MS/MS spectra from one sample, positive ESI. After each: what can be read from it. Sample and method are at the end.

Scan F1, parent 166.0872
strong (>30%): 120.0811 [C8H10N+ phenylalanine immonium] 103.0544 [C8H7+]
medium (5-30%): 121.0849 104.0577 102.0467 93.0681 91.0538 [C7H7+ benzyl/tropylium] 77.0390
weak (<5%): 120.0498 118.0642
Annotation: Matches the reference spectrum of Phenylalanine. Formula C9H11NO2, ion [M+H]+, structure NC(Cc1ccccc1)C(=O)O. Belongs to Organic acids and derivatives / Carboxylic acids and derivatives. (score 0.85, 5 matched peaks). Retention time: 39 s.

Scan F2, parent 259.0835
strong (>30%): 259.0824 [precursor] 232.0718 [C11H10N3O3+] 214.0607 [C11H8N3O2+] 188.0824 [C10H10N3O+] 170.0713 [C10H8N3+]
medium (5-30%): 234.1239 233.0787 [C11H11N3O3+•] 231.0901 216.0763 [C11H10N3O2+] 215.0615 198.0651 189.0861 186.0664 [C10H8N3O+] 175.1178 171.0798 [C10H9N3+•] 159.0788 158.0724 [C9H8N3+] 150.1326 144.0832 143.0690 131.0635 130.0837 129.1021 120.0804 118.0593 110.0714 104.0524 103.0540 [C8H7+]
Annotation: Likely formula C12H10N4O3 ([M+H]+, ion C12H11N4O3+). Class: Pteridines and derivatives. Retention time: 110 s.
Candidates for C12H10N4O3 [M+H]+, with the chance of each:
- 11-hydroxylumichrome, Cc1cc2nc3[nH]c(=O)[nH]c(=O)c3nc2cc1CO, p=0.30
- 8-(hydroxymethyl)-7-methyl-1H-benzo[g]pteridine-2,4-dione, Cc1cc2nc3c(=O)[nH]c(=O)nc-3[nH]c2cc1CO (in silico), p=0.06
- none of these, p=0.64

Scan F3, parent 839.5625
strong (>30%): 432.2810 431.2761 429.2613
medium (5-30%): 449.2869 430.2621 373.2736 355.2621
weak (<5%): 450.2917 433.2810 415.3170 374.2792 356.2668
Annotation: The ion is C48H80NaO10+. Class: Steroids and steroid derivatives. Retention time: 154 s.

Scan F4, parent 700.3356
strong (>30%): 410.1731 303.1701 [C17H23N2O3+] 287.1059 285.1599 180.1026 [C10H14NO2+]
medium (5-30%): 577.2645 576.2539 575.2513 451.1739 412.1754 411.1759 398.1721 304.1719 288.1082 286.1614 285.0911 273.0916 243.1484 205.1345 [C12H17N2O+] 181.1054 134.0957
weak (<5%): 450.1690 330.2155 286.0942 274.0926 271.1463 267.1740 124.0753 [C7H10NO+]
Annotation: Likely formula C35H49N5O8S ([M+H]+, ion C35H50N5O8S+). Class: Tetrapyrroles and derivatives. Retention time: 137 s.
Candidates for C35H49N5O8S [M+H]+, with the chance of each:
- CCC1=C(C)C(Cc2[nH]c(Cc3[nH]c(CC4NC(=O)C(C)=C4CC)c(C)c3CCC(=O)O)c(CCC(=O)NCCS(=O)(=O)O)c2C)NC1=O (in silico), p=0.06
- CCC1=C(C)C(Cc2[nH]c(Cc3[nH]c(CC4NC(=O)C(C)=C4CC)c(C)c3CCC(=O)NCCS(=O)(=O)O)c(CCC(=O)O)c2C)NC1=O (in silico), p=0.05
- none of these, p=0.89

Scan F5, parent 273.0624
strong (>30%): 246.0516 [C11H8N3O4+] 228.0411 [C11H6N3O3+] 202.0622 [C10H8N3O2+]
medium (5-30%): 273.0617 [precursor] 247.0552 230.0558 [C11H8N3O3+] 229.0435 203.0663 160.0394 [C9H6NO2+] 148.0397 [C8H6NO2+] 143.0490 [C10H7O+] 104.0498 [C7H6N+]
weak (<5%): 248.0681 227.0546 204.0693 184.0526 175.0524 173.0573 172.0499 158.0697 156.0558 [C9H6N3+] 131.0609 [C8H7N2+] 130.0297
Annotation: Likely formula C12H8N4O4 ([M+H]+, ion C12H9N4O4+). Class: Pteridines and derivatives. Retention time: 111 s.
Candidates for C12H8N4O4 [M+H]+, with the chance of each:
- 10-methyl-2,4-dioxobenzo[g]pteridine-7-carboxylic acid, Cn1c2nc(=O)[nH]c(=O)c-2nc2cc(C(=O)O)ccc21, p=0.25
- 7-methyl-2,4-dioxo-1H-benzo[g]pteridine-8-carboxylic acid, Cc1cc2nc3c(=O)[nH]c(=O)[nH]c3nc2cc1C(=O)O, p=0.18
- 8-methyl-2,4-dioxo-1H-benzo[g]pteridine-7-carboxylic acid, Cc1cc2nc3[nH]c(=O)[nH]c(=O)c3nc2cc1C(=O)O, p=0.11
- 4-(2,6-dioxo-3,5-dihydropurin-8-yl)benzoic acid, O=C1NC(=O)C2N=C(c3ccc(C(=O)O)cc3)N=C2N1, p=0.05
- none of these, p=0.41

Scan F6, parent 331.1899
strong (>30%): 331.1897 [precursor] 251.1777 234.1401 [C18H18+•] 219.1180 [C17H15+] 211.1127 [C15H15O+] 209.1320 [C16H17+] 207.1177 197.1327 [C15H17+] 195.1168 [C15H15+] 193.1000 187.1102 183.1147 182.1063 181.1007 [C14H13+] 179.0851 [C14H11+] 171.1177 [C13H15+] 169.1001 167.0853 [C13H11+] 157.1011 [C12H13+] 155.0862 [C12H11+] 149.0968 [C10H13O+] 147.0823 145.1020 [C11H13+] 143.0862 [C11H11+] 131.0874 110.0700 105.0697 [C8H9+]
medium (5-30%): 161.0978
Annotation: The ion is C20H27O4+. Retention time: 121 s.

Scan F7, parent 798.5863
strong (>30%): 391.2844 [C24H39O4+] 373.2744 [C24H37O3+] 355.2634 [C24H35O2+]
medium (5-30%): 413.2657 392.2872 374.2773 356.2668 337.2525 [C24H33O+] 309.2585 [C23H33+]
weak (<5%): 375.2803 310.2609
Annotation: The ion is C48H80NO8+. Another ion of the same compound would help confirm this. Retention time: 176 s.

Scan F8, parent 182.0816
strong (>30%): 136.0749 123.0434 [C7H7O2+] 119.0503 [C8H7O+] 107.0505 [C7H7O+] 95.0484 [C6H7O+] 91.0542 [C7H7+]
medium (5-30%): 173.0312 168.9963 163.0524 148.0506 147.0437 [C9H7O2+] 144.0486 137.0859 135.0678 126.0495 120.0553 118.0650 118.0323 109.0639 108.0203 96.0548 94.0405 92.0568 91.0091 89.0384 84.9585 82.0536 77.0418
Annotation: Formula C9H11NO3, ion [M+H]+. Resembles Tyrosine (NC(Cc1ccc(O)cc1)C(=O)O) but not peak for peak; possibly an isomer. Belongs to Organic acids and derivatives > Carboxylic acids and derivatives. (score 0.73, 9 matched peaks). Retention time: 25 s.

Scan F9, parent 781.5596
strong (>30%): 391.2834 [C24H39O4+] 373.2740 [C24H37O3+] 355.2639 [C24H35O2+] 309.2582 [C23H33+]
medium (5-30%): 392.2867 374.2746 371.2584 [C24H35O3+] 357.2763 356.2649 338.2558 337.2542 [C24H33O+] 327.2715 310.2621 199.1510 163.1487 [C12H19+] 149.1332 [C11H17+] 145.1023 [C11H13+] 107.0847
weak (<5%): 389.2309 [C23H33O5+] 375.2789 325.2512 319.2437 [C24H31+] 247.1669 229.1986 215.1778 161.1292 147.1181 [C11H15+] 135.1175 [C10H15+]
Annotation: The ion is C48H77O8+. Class: Steroids and steroid derivatives. Retention time: 179 s.

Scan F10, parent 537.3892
strong (>30%): 537.3875 [precursor] 519.3752 502.3705 501.3679 [C30H49N2O4+] 147.1137 [C6H15N2O2+] 130.0864 [C6H12NO2+] 129.1025 [C6H13N2O+]
medium (5-30%): 535.3732 520.3809 503.3760 484.3554 483.3565 355.2601 [C19H35N2O4+] 337.2529 319.2388 [C19H31N2O2+] 229.1570 213.1621 199.1470 185.1337 [C14H17+] 180.1023 [C10H14NO2+] 161.1298 [C7H17N2O2+] 159.1186 148.1169 148.0026 136.0769 [C8H10NO+] 135.1151 95.0841 84.0811 [C5H10N+]
Annotation: Likely formula C30H52N2O6 ([M+H]+, ion C30H53N2O6+). Class: Steroids and steroid derivatives. Retention time: 129 s.

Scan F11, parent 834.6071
strong (>30%): 373.2746 [C24H37O3+]
medium (5-30%): 426.3204 [C24H44NO5+] 391.2838 [C24H39O4+] 374.2769 356.2666 355.2638 [C24H35O2+]
Annotation: The ion is C48H84NO10+. Class: Steroids and steroid derivatives. Retention time: 156 s.

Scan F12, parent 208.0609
strong (>30%): 162.0548 [C9H8NO2+] 144.0441 [C9H6NO+] 134.0614 [C8H8NO+]
medium (5-30%): 163.0605 149.0444 148.0392 [C8H6NO2+] 146.0523 145.0492 135.0654 133.0533 131.0365 120.0785 116.0488 [C8H6N+] 110.0611 [C6H8NO+] 107.0494 [C7H7O+] 106.0639 101.0578 89.0394 [C7H5+]
weak (<5%): 147.0563 141.1024 136.9045 136.0903 136.0275 121.0428 118.0574 111.0274 103.0573 92.0523
Annotation: Likely formula C10H9NO4 ([M+H]+, ion C10H10NO4+). Class: Indoles and derivatives. Retention time: 105 s.
Candidates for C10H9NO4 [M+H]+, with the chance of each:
- 2-(7-hydroxy-2-oxo-1,3-dihydroindol-3-yl)acetic acid, O=C(O)CC1C(=O)Nc2c(O)cccc21, p=0.14
- 2-(6-hydroxy-2-oxo-1,3-dihydroindol-3-yl)acetic acid, O=C(O)CC1C(=O)Nc2cc(O)ccc21, p=0.05
- 2-(5-hydroxy-2-oxo-1,3-dihydroindol-3-yl)acetic acid, O=C(O)CC1C(=O)Nc2ccc(O)cc21 (in silico), p=0.03
- none of these, p=0.78

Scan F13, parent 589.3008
strong (>30%): 466.2308 465.2247 [C26H31N3O5+•] 464.2175 [C26H30N3O5+] 343.1651 [C19H23N2O4+]
medium (5-30%): 589.2994 [precursor] 467.2371 447.2167 [C28H31O5+] 422.2364 421.2358 [C22H33N2O6+] 406.2112 405.2046 392.1970 [C23H26N3O3+] 348.2058 346.1925 [C22H24N3O+] 344.1702 333.1847 303.1719 [C17H23N2O3+] 301.1535 299.1393 [C17H19N2O3+] 180.1031 [C10H14NO2+]
weak (<5%): 468.2479 466.1295 420.2234 407.2148 349.2095 347.1928 [C14H27N4O6+] 300.1442
Annotation: Likely formula C33H40N4O6 ([M+H]+, ion C33H41N4O6+). Class: Tetrapyrroles and derivatives. Retention time: 144 s.
Candidates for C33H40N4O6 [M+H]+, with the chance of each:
- C=CC1=C(C)C(CC2=NC(=Cc3[nH]c(CC4NC(=O)C(C)=C4CC)c(C)c3CCC(=O)O)C(CCC(=O)O)=C2C)NC1=O, p=0.50
- none of these, p=0.50

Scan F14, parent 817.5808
strong (>30%): 373.2738 [C24H37O3+] 355.2634 [C24H35O2+]
medium (5-30%): 374.2762 356.2666 337.2522 [C24H33O+]
weak (<5%): 391.2839 159.1180 [C12H15+]
Annotation: The ion is C48H81O10+. Class: Steroids and steroid derivatives. Retention time: 144 s.
Candidates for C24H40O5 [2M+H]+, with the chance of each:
- cholic acid, CC(CCC(=O)O)C1CCC2C3C(O)CC4CC(O)CCC4(C)C3CC(O)C12C, p=0.30
- none of these, p=0.70

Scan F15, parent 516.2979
strong (>30%): 462.2646 337.2507 159.1166 [C12H15+] 126.0222 [C2H8NO3S+]
medium (5-30%): 480.2775 [C26H42NO5S+] 355.2615 338.2535 335.2391 [C24H31O+] 319.2425 [C24H31+] 241.1946 [C18H25+] 227.1792 [C17H23+] 227.1435 [C16H19O+] 223.1477 [C17H19+] 213.1644 [C16H21+] 211.1479 [C16H19+] 209.1348 208.0653 [C7H14NO4S+] 199.1481 [C15H19+] 187.1489 [C14H19+] 185.1319 [C14H17+] 177.1286 [C12H17O+] 175.1107 173.1323 [C13H17+] 161.1336 [C12H17+] 160.1192 147.1178 [C11H15+] 145.1008 [C11H13+] 133.1003
Annotation: Likely formula C26H45NO7S ([M+H]+, ion C26H46NO7S+). Class: Steroids and steroid derivatives. Retention time: 129 s.
Candidates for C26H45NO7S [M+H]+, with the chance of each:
- taurohyocholic acid, CC(CCC(=O)NCCS(=O)(=O)O)C1CCC2C3C(O)C(O)C4CC(O)CCC4(C)C3CCC12C, p=0.30
- CC(CCC(=O)NCCS(=O)(=O)O)C1CCC2C3(O)CCC4CC(O)CCC4(C)C3CC(O)C12C, p=0.05
- CC(CCC(=O)NCCS(=O)(=O)O)C1CCC2C3CC(O)C4CC(O)CCC4(C)C3CC(O)C12C, p=0.03
- none of these, p=0.62

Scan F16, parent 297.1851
strong (>30%): 282.1603 236.1555 [C18H20+•] 209.1346 195.1181 [C15H15+] 181.1019 [C14H13+] 145.1024 [C11H13+]
medium (5-30%): 297.1838 [precursor] 251.1780 237.1609 221.1334 [C17H17+] 208.1220 196.1239 193.0998 183.1165 [C14H15+] 179.0849 [C14H11+] 169.1018 [C13H13+] 167.0854 [C13H11+] 165.0714 [C13H9+] 157.1009 [C12H13+] 155.0874 146.1044 143.0857 [C11H11+] 142.0751 131.0852 [C10H11+] 130.0770 [C10H10+•] 129.0688 119.0872 117.0690
Annotation: The ion is C20H25O2+. Retention time: 150 s.

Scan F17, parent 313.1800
strong (>30%): 267.1738 [C19H23O+] 211.1124 [C15H15O+] 145.1014 [C11H13+]
medium (5-30%): 268.1783 249.1655 238.1711 225.1274 [C16H17O+] 223.1481 [C17H19+] 212.1155 210.1393 209.1328 [C16H17+] 199.1132 [C14H15O+] 197.0976 [C14H13O+] 195.1178 [C15H15+] 193.1016 187.1117 [C13H15O+] 183.1167 [C14H15+] 182.1097 [C14H14+•] 181.1020 [C14H13+] 173.0965 [C12H13O+] 169.1015 [C13H13+] 168.0932 [C13H12+•] 167.0865 [C13H11+] 155.0857 [C12H11+] 143.0858 [C11H11+] 131.0857 [C10H11+] 129.0701 [C10H9+] 119.0865
Annotation: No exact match. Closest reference: 9-hydroxy-1,4a-dimethyl-7-propan-2-yl-2,3,4,9,10,10a-hexahydrophenanthrene-1-carboxylic acid, CC(C)c1ccc2c(c1)C(O)CC1C(C)(C(=O)O)CCCC21C ([M+H-H2O]+ 299.2006), shifted by +13.9793 (+O -H2). Ion formula C20H25O3+. The scaffold is a hypothesis. Retention time: 137 s.

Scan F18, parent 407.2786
strong (>30%): 371.2570 [C24H35O3+] 357.2812 355.2622 353.2479 [C24H33O2+] 335.2384 [C24H31O+] 309.2584 [C23H33+] 211.1513 199.1496 [C15H19+] 187.1463 185.1313 173.1322 [C13H17+] 161.1322 [C12H17+] 159.1162 157.1019 [C12H13+] 147.1179 [C11H15+] 145.1018 [C11H13+] 143.0857 [C11H11+] 135.1176 [C10H15+] 133.1019 [C10H13+] 131.0860 [C10H11+] 107.0856 [C8H11+] 105.0690
medium (5-30%): 356.2741 337.2507 223.1516 201.1657 [C15H21+] 175.1103 171.1170 [C13H15+]
Annotation: The ion is C24H39O5+. Class: Steroids and steroid derivatives. Retention time: 170 s.

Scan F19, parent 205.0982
strong (>30%): 146.0610 [C9H8NO+] 144.0806 [C10H10N+] 143.0734 [C10H9N+•] 142.0641 132.0811 [C9H10N+] 118.0647 [C8H8N+] 117.0580 [C8H7N+•] 115.0554 [C9H7+]
medium (5-30%): 188.0677 180.1064 171.0618 170.0593 148.1353 145.0891 131.0707 130.0663 [C9H8N+] 120.0785 119.0665 118.0302 117.8393 116.0524 110.0769 105.0686 103.0602 103.0447 92.0578 91.0533 84.0809
Annotation: C11H12N2O2, [M+H]+: Tryptophan or an isomer (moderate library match). OC(=O)C(N)Cc1c[nH]c2ccccc12. Class: Organoheterocyclic compounds / Indoles and derivatives. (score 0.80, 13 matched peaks). Retention time: 73 s.

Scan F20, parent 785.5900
strong (>30%): 357.2787 [C24H37O2+]
medium (5-30%): 358.2817 339.2673 [C24H35O+] 247.1693 [C16H23O2+] 221.1543 [C14H21O2+] 175.1476 [C13H19+] 161.1338 [C12H17+] 135.1163 [C10H15+]
weak (<5%): 373.2742 [C24H37O3+] 359.2837 355.2603 275.2001 [C18H27O2+] 229.1966 215.1794 203.1781 195.1377 189.1637 [C14H21+] 181.1225 [C11H17O2+] 149.1326 147.1176
Annotation: The ion is C48H81O8+. Class: Steroids and steroid derivatives. Retention time: 165 s.
Candidates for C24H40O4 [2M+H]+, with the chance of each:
- Deoxycholic acid, CC(CCC(=O)O)C1CCC2C3CCC4CC(O)CCC4(C)C3CC(O)C12C, p=0.30
- ChenoDeoxyCholic acid, CC(CCC(=O)O)C1CCC2C3C(O)CC4CC(O)CCC4(C)C3CCC12C, p=0.13
- Hyodeoxycholic acid, CC(CCC(=O)O)C1CCC2C3CC(O)C4CC(O)CCC4(C)C3CCC12C, p=0.05
- CC(CCC(=O)O)C1CCC2C3CCC4CC(O)CCC4(C)C3C(O)CC12C, p=0.04
- 1beta,3alpha-Dihydroxy-5beta-cholan-24-oic Acid, CC(CCC(=O)O)C1CCC2C3CCC4CC(O)CC(O)C4(C)C3CCC12C, p=0.03
- none of these, p=0.45

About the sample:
Species: Mus musculus
MS platform: impact
This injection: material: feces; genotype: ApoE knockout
Data set: ApoE-Knockout Mice Hypoxia Antibiotics
Repository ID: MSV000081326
